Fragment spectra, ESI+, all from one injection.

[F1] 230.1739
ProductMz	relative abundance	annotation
57.0335	8	C3H5O+
72.0440	8
81.0695	3
88.1117	4
93.0694	4
97.0643	4
107.0850	9	C8H11+
109.1006	3
111.0799	4	C7H11O+
119.0849	9	C9H11+
121.1005	13	C9H13+
123.0794	4	C8H11O+
125.0954	8	C8H13O+
134.1040	5
135.0801	8	C9H11O+ (C3H13NO2 lost)
135.1162	8	C10H15+ (C2H9NO3 lost)
137.0953	5	C9H13O+ (C3H11NO2 lost)
138.0623	5
139.0747	4
139.1113	3
149.1318	7	C11H17+ (CH7NO3 lost)
152.1145	3
153.0902	13	C9H13O2+ (C3H11NO lost)
159.1157	6	C12H15+ (H9NO3 lost)
162.0985	3
167.1422	10	C11H19O+ (CH5NO2 lost)
170.1529	30	C10H20NO+ (C2H4O2 lost)
177.1263	17	C12H17O+ (2 H2O + NH3 lost)
180.1093	8
195.1370	65	C12H19O2+ (H2O + NH3 lost)
198.1186	3
198.1478	100	C11H20NO2+ (CH4O lost)
198.1845	6
212.1633	4
213.1473	17	C12H21O3+ (NH3 lost)
230.1732	9	precursor
The ion is C12H24NO3+. Confidence 1.00. Retention time: 400 s.

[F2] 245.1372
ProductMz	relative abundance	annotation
71.9226	13
73.0644	10	C4H9O+
83.0487	20	C5H7O+
93.0694	20	C7H9+
95.0850	10	C7H11+
107.0850	25	C8H11+
121.0641	13	C8H9O+
121.1005	31	C9H13+
125.0954	28	C8H13O+
135.0797	54	C9H11O+
135.1161	11	C10H15+
139.0746	20	C8H11O2+
139.1111	16	C9H15O+
143.0848	10	C11H11+
145.1004	11	C11H13+
153.0902	93	C9H13O2+ (C3H8O3 lost)
157.1003	16
163.0744	44	C10H11O2+ (C2H10O3 lost)
163.1109	14	C11H15O+ (CH6O4 lost)
167.1058	10	C10H15O2+ (C2H6O3 lost)
171.1000	35	C9H15O3+ (C3H6O2 lost)
171.1153	13
181.0851	100	C10H13O3+ (C2H8O2 lost)
185.0584	10
185.0945	21
185.1310	15
195.1007	12	C11H15O3+ (CH6O2 lost)
199.0943	14
199.1104	10
203.1056	10
213.1099	33
217.0854	10
217.1208	12
227.1042	11
227.1254	10
245.1357	26	precursor
The ion is C12H21O5+. Confidence 1.00. Retention time: 401 s.

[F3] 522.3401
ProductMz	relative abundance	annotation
81.0694	1
82.0646	1
93.0694	2	C7H9+
95.0847	1
109.0643	1
110.0959	41	C7H12N+
150.1271	1
151.0746	1
165.0901	1
416.3140	6	C26H42NO3+
434.3243	13	C26H44NO4+ (C3H4O3 lost)
486.3188	4	C29H44NO5+ (2 H2O lost)
504.3293	17	C29H46NO6+ (H2O lost)
522.3403	100	precursor
The ion is C29H48NO7+. Confidence 0.99. Retention time: 401 s.

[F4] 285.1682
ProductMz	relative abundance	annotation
67.0540	16	C5H7+
72.0611	8
93.0694	9	C7H9+
95.0850	8	C7H11+
102.0544	13
105.0694	11	C8H9+
107.0849	7	C8H11+
109.0643	8	C7H9O+
111.0434	9	C6H7O2+
119.0849	11	C9H11+
123.0797	36	C8H11O+
125.0590	8	C7H9O2+
133.1006	7	C10H13+
145.1004	13	C11H13+
147.0797	12	C10H11O+
147.1160	33	C11H15+
151.0745	21	C9H11O2+
161.1316	12	C12H17+
165.0900	9	C10H13O2+
171.1159	19	C13H15+
175.0746	16
175.1106	20	C12H15O+
189.1264	100	C13H17O+ (C2H8O4 lost)
193.0851	17
193.1211	8	C12H17O2+ (C3H8O3 lost)
199.1105	11	C14H15O+ (CH10O4 lost)
203.0691	13
207.1012	12	C12H15O3+ (C3H10O2 lost)
207.1368	76	C13H19O2+ (C2H6O3 lost)
217.1211	65	C14H17O2+ (CH8O3 lost)
221.0794	15
235.0961	21
235.1315	97	C14H19O3+ (CH6O2 lost)
249.1472	9	C15H21O3+ (2 H2O lost)
253.1071	9
253.1420	38	C14H21O4+ (CH4O lost)
The ion is C15H25O5+. Confidence 1.00. Retention time: 404 s.

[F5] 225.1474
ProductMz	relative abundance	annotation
69.0695	7	C5H9+
79.0537	6	C6H7+
81.0694	13	C6H9+
83.0850	5	C6H11+
91.0537	7	C7H7+
93.0694	10	C7H9+
95.0849	16	C7H11+
97.0643	10	C6H9O+
101.0592	19	C5H9O2+
105.0693	20	C8H9+
107.0849	9	C8H11+
109.0642	9	C7H9O+
109.1005	7	C8H13+
119.0849	23	C9H11+
121.1005	13	C9H13+
123.0797	22	C8H11O+
123.1160	5	C9H15+
129.0539	11	C6H9O3+ (C7H12 lost)
133.1004	16	C10H13+ (C3H8O3 lost)
137.0954	24	C9H13O+ (C4H8O2 lost)
141.0903	6	C8H13O2+ (C5H8O lost)
147.0795	7	C10H11O+ (C3H10O2 lost)
147.1160	14	C11H15+ (C2H6O3 lost)
151.0746	11	C9H11O2+ (C4H10O lost)
151.1109	7	C10H15O+ (C3H6O2 lost)
161.1315	51	C12H17+ (CH2O2 + H2O lost)
165.0901	22	C10H13O2+ (C3H8O lost)
165.1266	12	C11H17O+ (C2H4O2 lost)
171.1157	7	C13H15+ (3 H2O lost)
179.1058	6	C11H15O2+ (C2H6O lost)
179.1420	17	C12H19O+ (CH2O2 lost)
189.1265	17	C13H17O+ (2 H2O lost)
193.0851	18
193.1212	14	C12H17O2+ (CH4O lost)
207.1368	100	C13H19O2+ (H2O lost)
225.1473	13	precursor
C13H21O3+; most likely C13H20O3 as [M+H]+. No structure assigned. Confidence 0.73. Retention time: 404 s.

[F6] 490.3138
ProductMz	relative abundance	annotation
81.0694	2
93.0694	3
109.0641	2
110.0958	79	C7H12N+
150.1267	2
416.3137	9	C26H42NO3+ (C2H2O3 lost)
444.3093	2
454.2943	3
462.3180	3
472.3035	35	C28H42NO5+ (H2O lost)
490.3141	100	precursor
The ion is C28H44NO6+. Confidence 1.00. Retention time: 404 s.

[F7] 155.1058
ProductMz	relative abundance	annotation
67.0540	34	C5H7+ (C4H8O2 lost)
69.0696	3
71.0488	3
72.9367	2
79.0538	2
81.0694	6	C6H9+ (C3H6O2 lost)
95.0850	8	C7H11+ (C2H4O2 lost)
97.0643	4
109.1006	100	C8H13+ (CH2O2 lost)
110.1039	3
113.0954	4	C7H13O+ (C2H2O lost)
113.9630	5
137.0954	6	C9H13O+ (H2O lost)
155.1057	11	precursor
The ion is C9H15O2+. Confidence 1.00. Retention time: 405 s.

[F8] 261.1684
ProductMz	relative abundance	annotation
91.0538	8	C7H7+
105.0692	8	C8H9+
107.0850	8	C8H11+
109.0642	10	C7H9O+
119.0847	11	C9H11+
121.0639	7	C8H9O+
131.0848	7	C10H11+
133.1005	62	C10H13+
137.0592	9	C8H9O2+
143.0850	9	C11H11+
145.1006	13	C11H13+
151.0753	9
151.1109	20	C10H15O+
157.1000	8	C12H13+
159.0795	14	C11H11O+
159.1161	10	C12H15+
161.0952	37	C11H13O+
169.0850	13
173.0951	19	C12H13O+ (CH12O4 lost)
173.1314	9
179.1057	100	C11H15O2+ (C2H10O3 lost)
184.1404	22
187.0744	11
187.1106	18
201.0534	11
201.0894	39
201.1262	19
211.1317	39	C12H19O3+ (CH6O2 lost)
212.1351	42
215.1062	9
215.1417	12
229.0828	12
229.1207	9
233.1145	9
243.0999	12
243.1363	14
C13H25O5+; most likely C13H24O5 as [M+H]+. No structure assigned. Confidence 0.92. Retention time: 405 s.

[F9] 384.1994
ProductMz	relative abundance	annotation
72.0985	34
173.0954	20	C12H13O+
187.1108	19	C13H15O+
201.1271	20	C14H17O+
229.0860	21
229.1212	30
233.1165	18	C14H17O3+
243.1367	28	C16H19O2+
245.1159	19
247.0947	25
247.1316	24	C15H19O3+
257.1163	27	C16H17O3+
261.1105	21
261.1474	30	C16H21O3+
271.1311	36	C17H19O3+
275.0900	23
275.1259	35	C16H19O4+
289.1055	33	C16H17O5+ (C3H13NO2 lost)
289.1415	62	C17H21O4+ (C2H9NO3 lost)
293.1362	22	C16H21O5+ (C3H9NO2 lost)
303.1202	19	C17H19O5+ (C2H11NO2 lost)
303.1571	36	C18H23O4+ (CH7NO3 lost)
307.1157	35	C16H19O6+ (C3H11NO lost)
307.1519	76	C17H23O5+ (C2H7NO2 lost)
317.1364	60	C18H21O5+ (CH9NO2 lost)
321.1317	21	C17H21O6+ (C2H9NO lost)
321.1673	51	C18H25O5+ (CH5NO2 lost)
331.1516	33	C19H23O5+ (2 H2O + NH3 lost)
335.1101	42
335.1469	76	C18H23O6+ (CH7NO lost)
349.1255	33
349.1624	100	C19H25O6+ (H2O + NH3 lost)
349.1997	22
352.1787	27
367.1351	34
367.1732	86	C19H27O7+ (NH3 lost)
C19H30NO7+; most likely C19H26O7 as [M+NH4]+. No structure assigned. Confidence 0.99. Retention time: 406 s.

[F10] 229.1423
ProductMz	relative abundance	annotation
81.0695	3
91.0538	2
93.0693	3
105.0693	3
107.0850	5	C8H11+
109.0642	4	C7H9O+
109.1006	9	C8H13+
119.0848	4	C9H11+
123.1162	4
133.1004	36	C10H13+ (C2H8O4 lost)
137.0589	3
137.0953	3
151.1109	54	C10H15O+ (C2H6O3 lost)
161.0951	9	C11H13O+ (CH8O3 lost)
169.1214	3
179.1057	100	C11H15O2+ (CH6O2 lost)
183.1370	6	C11H19O2+ (CH2O2 lost)
197.1162	5	C11H17O3+ (CH4O lost)
211.1315	22	C12H19O3+ (H2O lost)
215.1267	4	C11H19O4+ (CH2 lost)
The ion is C12H21O4+. Confidence 1.00. Retention time: 406 s.

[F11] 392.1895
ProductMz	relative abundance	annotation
97.0642	19	C6H9O+
101.0593	15	C5H9O2+
105.0696	16	C8H9+
111.0433	23	C6H7O2+
113.0592	34	C6H9O2+
115.0383	19	C5H7O3+
123.0799	15	C8H11O+
125.0591	42	C7H9O2+
137.0588	22	C8H9O2+
138.1270	16
141.0542	18	C7H9O3+
149.0230	16	C8H5O3+
151.0746	38	C9H11O2+
153.0537	66	C8H9O3+
155.0695	15	C8H11O3+
157.0852	21	C8H13O3+
167.0692	17	C9H11O3+
169.0851	64	C9H13O3+
173.0803	63	C8H13O4+
179.0694	50	C10H11O3+
183.1008	40	C10H15O3+
185.0800	40	C9H13O4+
198.1837	17	C12H24NO+
199.1877	17
211.0951	79	C11H15O4+
243.1212	100	C12H19O5+
300.1242	14
311.1096	17
314.1423	16	C11H24NO9+ (C6H6 lost)
329.1729	16
332.1516	15
357.1681	29
360.1443	24
360.1821	15
375.1414	16
375.1811	41
C17H30NO9+; most likely C17H26O9 as [M+NH4]+. No structure assigned. Confidence 0.96. Retention time: 407 s.

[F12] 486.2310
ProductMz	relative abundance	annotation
59.0491	100	C3H7O+
73.0644	40	C4H9O+
107.0848	26	C8H11+
109.0643	29	C7H9O+
117.0540	69	C5H9O3+
117.0903	41	C6H13O2+
131.0697	60	C6H11O3+
167.0689	28	C9H11O3+
201.0900	29	C13H13O2+
231.0999	28	C14H15O3+
271.1307	35
299.1266	47
313.1408	30
317.0997	27
327.1201	34
331.1155	29
331.1533	39
341.1344	39
345.1309	33
345.1684	25	C20H25O5+
359.1095	28
359.1472	44	C20H23O6+
373.1639	43
377.1187	26
377.1572	40	C20H25O7+
387.1429	42
391.1294	46
391.1793	51
401.1567	27	C22H25O7+ (CH11NO3 lost)
405.1524	29	C21H25O8+ (C2H11NO2 lost)
409.1462	36	C20H25O9+ (C3H11NO lost)
419.1717	78
433.1833	43	C23H29O8+ (2 H2O + NH3 lost)
437.1381	53
437.1912	46
451.2009	70
C23H36NO10+; most likely C23H32O10 as [M+NH4]+. No structure assigned. Confidence 0.93. Retention time: 407 s.

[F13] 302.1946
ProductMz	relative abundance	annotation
67.0540	4	C5H7+
81.0694	4	C6H9+
93.0694	3
95.0850	3
99.0437	3
107.0849	5	C8H11+
109.0641	3
111.0799	3
115.0748	3
121.1006	3
125.0591	6	C7H9O2+
137.0591	14	C8H9O2+
143.0696	4
145.1004	5	C11H13+
147.1161	21	C11H15+
161.1318	4	C12H17+
171.1159	19	C13H15+
173.1315	7	C13H17+
179.1053	3
189.1264	48	C13H17O+
191.1420	3
193.0853	3
193.1212	3
207.1010	4
207.1369	100	C13H19O2+ (C2H9NO3 lost)
217.1211	22	C14H17O2+ (CH11NO3 lost)
225.1103	5	C12H17O4+ (C3H11NO lost)
235.0971	3
235.1316	30	C14H19O3+ (CH9NO2 lost)
249.1471	5	C15H21O3+ (2 H2O + NH3 lost)
253.1061	3
253.1421	56	C14H21O4+ (CH7NO lost)
267.1577	7	C15H23O4+ (H2O + NH3 lost)
284.2563	3
285.1319	3
285.1682	17	C15H25O5+ (NH3 lost)
C15H28NO5+; most likely C15H24O5 as [M+NH4]+. No structure assigned. Confidence 1.00. Retention time: 409 s.

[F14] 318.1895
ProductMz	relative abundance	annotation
95.0487	3
111.0436	2
115.0382	3
131.0847	3
135.0799	3
145.1004	3
149.0951	4
163.1105	6	C11H15O+
167.0695	4	C9H11O3+
173.0952	7	C12H13O+
177.0901	21
191.1056	29	C12H15O2+
195.1006	12
201.0898	3
205.1214	6	C13H17O2+
209.1160	26	C12H17O3+
219.1003	33	C13H15O3+ (C2H13NO3 lost)
223.1315	8	C13H19O3+ (C2H9NO3 lost)
233.1158	3
237.1108	16	C13H17O4+ (C2H11NO2 lost)
241.1423	2
251.1263	100	C14H19O4+ (CH9NO2 lost)
269.1369	9	C14H21O5+ (CH7NO lost)
283.1527	13	C15H23O5+ (H2O + NH3 lost)
C15H28NO6+; most likely C15H24O6 as [M+NH4]+. No structure assigned. Confidence 0.99. Retention time: 409 s.

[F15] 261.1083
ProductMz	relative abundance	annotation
59.0491	2	C3H7O+
72.0742	4
81.0696	2	C6H9+
101.0592	19	C5H9O2+
105.0694	2	C8H9+
109.0643	4	C7H9O+
113.0591	2	C6H9O2+
127.0746	2	C7H11O2+
131.0852	2	C10H11+
133.1005	2	C10H13+
137.0591	12	C8H9O2+
145.1006	3	C11H13+
157.1004	2	C12H13+
159.0794	4	C11H11O+
159.1160	2	C12H15+
169.0849	2	C9H13O3+ (C4H5NaO lost)
173.0953	5	C12H13O+ (CH5NaO3 lost)
173.1311	3
179.1057	2	C11H15O2+ (C2H3NaO2 lost)
184.1403	7
187.0747	3	C12H11O2+ (CH7NaO2 lost)
187.1108	4	C13H15O+ (H3NaO3 lost)
201.0535	2
201.0898	9	C13H13O2+ (H5NaO2 lost)
201.1263	4
211.1316	2
212.1351	14
215.1058	3
215.1415	2
219.1002	2	C13H15O3+ (H3NaO lost)
219.1367	2
229.0826	3	C12H14NaO3+ (CH4O lost)
233.1151	2
243.0999	4
243.1372	3
261.1084	100	precursor
C13H18NaO4+; most likely C13H18O4 as [M+Na]+. No structure assigned. Confidence 0.93. Retention time: 410 s.

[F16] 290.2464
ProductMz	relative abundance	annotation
67.0540	1
81.0694	3	C6H9+
93.0695	2
95.0851	2
107.0850	1
111.0434	3
121.0639	2
125.0591	1
135.1161	3	C10H15+
138.1270	53	C9H16N+
139.0746	3
149.0588	1
149.0951	1
149.1319	2	C11H17+
153.0903	1
159.1160	7	C12H15+
177.0536	1
177.1264	19	C12H17O+
179.1423	1
181.0848	3
187.1109	1
195.1369	7
205.1212	6
209.0796	6
209.1524	16
213.1470	1
223.1317	8
227.1079	1
231.0997	1
237.1471	4
241.1062	3
241.1420	4
255.1576	4
290.2462	100	precursor
The ion is C19H32NO+. Confidence 0.90. Retention time: 411 s.

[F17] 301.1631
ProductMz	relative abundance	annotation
81.0695	5	C6H9+
93.0694	4	C7H9+
95.0486	12	C6H7O+
95.0851	3
99.0434	3
107.0485	4	C7H7O+
107.0850	3
109.0641	4
111.0434	7	C6H7O2+
115.0383	7	C5H7O3+
119.0850	3
125.0591	4
129.0692	3
131.0849	7	C10H11+
135.0434	5	C8H7O2+
135.0797	9	C9H11O+
145.1003	8	C11H13+
149.0953	10	C10H13O+
155.0847	4	C12H11+
159.0794	3
163.1107	15	C11H15O+
167.0694	8	C9H11O3+
173.0951	16	C12H13O+
177.0901	46
181.0849	4
191.1056	54	C12H15O2+
195.1006	22	C11H15O3+
201.0898	7	C13H13O2+
205.1210	8	C13H17O2+ (C2H8O4 lost)
209.1159	49	C12H17O3+ (C3H8O3 lost)
219.1003	47	C13H15O3+ (C2H10O3 lost)
223.1304	7
233.1157	7	C14H17O3+ (CH8O3 lost)
237.1102	16	C13H17O4+ (C2H8O2 lost)
241.1219	5
251.1264	100	C14H19O4+ (CH6O2 lost)
C15H25O6+; most likely C15H24O6 as [M+H]+. No structure assigned. Confidence 0.98. Retention time: 411 s.

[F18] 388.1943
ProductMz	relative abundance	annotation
109.0645	20	C7H9O+
119.0850	21	C9H11+
125.0590	19	C7H9O2+
127.0745	26	C7H11O2+
149.0957	19	C10H13O+
159.0797	18	C11H11O+
167.0697	19	C9H11O3+
173.0949	43	C12H13O+
177.0901	20	C11H13O2+
191.1057	36	C12H15O2+
201.0897	28	C13H13O2+
205.1210	49	C13H17O2+
215.1057	31
219.1003	64
219.1355	30
229.0844	18
233.1157	61
243.1002	24	C15H15O3+
247.0948	26
247.1317	25	C15H19O3+
251.1264	22	C14H19O4+
261.1113	69	C15H17O4+
265.1410	27
275.1269	34	C16H19O4+
279.1220	59	C15H19O5+
289.1062	32	C16H17O5+ (C2H13NO3 lost)
293.1368	100	C16H21O5+ (C2H9NO3 lost)
303.1582	20
307.1165	33	C16H19O6+ (C2H11NO2 lost)
311.1111	19	C15H19O7+ (C3H11NO lost)
311.1479	38	C16H23O6+ (C2H7NO2 lost)
321.1324	71	C17H21O6+ (CH9NO2 lost)
325.1635	23	C17H25O6+ (CH5NO2 lost)
339.1422	88	C17H23O7+ (CH7NO lost)
353.1578	82	C18H25O7+ (H2O + NH3 lost)
371.1693	21
C18H30NO8+; most likely C18H26O8 as [M+NH4]+. No structure assigned. Confidence 0.97. Retention time: 411 s.

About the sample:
Source given for the study: environmental samples
Preparation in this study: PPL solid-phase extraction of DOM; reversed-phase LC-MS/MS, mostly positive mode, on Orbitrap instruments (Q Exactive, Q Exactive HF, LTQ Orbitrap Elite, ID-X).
Extract: PPL solid-phase extraction
Material: algae extract 5% in marine DOM
Method: laboratory 30
Project: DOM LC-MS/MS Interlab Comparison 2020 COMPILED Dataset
